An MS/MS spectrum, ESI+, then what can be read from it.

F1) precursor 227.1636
67.0547/36.1 <C5H7+>
69.0703/36.0 <C5H9+>
71.0495/41.8 <C4H7O+>
81.0700/34.7 <C6H9+>
83.0858/33.3 <C6H11+>
84.9599/16.9
85.0649/16.6 <C5H9O+>
90.9768/42.2
93.0699/43.3 <C7H9+>
95.0857/53.6 <C7H11+>
97.1011/31.9 <C7H13+>
99.0441/53.6 <C5H7O2+>
99.0805/31.9 <C6H11O+>
107.0856/60.8 <C8H11+>
109.1013/100.0 <C8H13+>
121.1013/42.7 <C9H13+>
123.0805/74.9 <C8H11O+>
125.0960/50.4 <C8H13O+>
127.1117/38.8 <C8H15O+>
135.1168/58.2 <C10H15+ loss of C3H8O3>
140.0468/29.5
145.1012/27.6 <C11H13+ loss of C2H10O3>
151.1119/65.3 <C10H15O+ loss of C3H8O2>
153.1269/31.1 <C10H17O+ loss of C3H6O2>
155.0700/40.2 <C8H11O3+ loss of C5H12>
163.0030/31.6
163.1118/77.9 <C11H15O+ loss of C2H8O2>
163.9404/44.5
167.1070/29.4 <C10H15O2+ loss of C3H8O>
181.0496/49.9
181.9499/24.7
189.1119/16.2
191.1067/17.9
191.1431/29.8 <C13H19O+ loss of 2 H2O>
209.0810/30.1
209.1538/42.5 <C13H21O2+ loss of H2O>
Interpretation: The ion is C13H23O3+. (p = 1.00). Observed at 1.1 min.

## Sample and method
Acquired on: Q Exactive
Study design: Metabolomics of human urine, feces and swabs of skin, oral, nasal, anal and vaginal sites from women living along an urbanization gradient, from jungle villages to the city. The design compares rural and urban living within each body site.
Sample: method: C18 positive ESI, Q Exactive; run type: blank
Dataset: Amerindians UrbanizationGradient
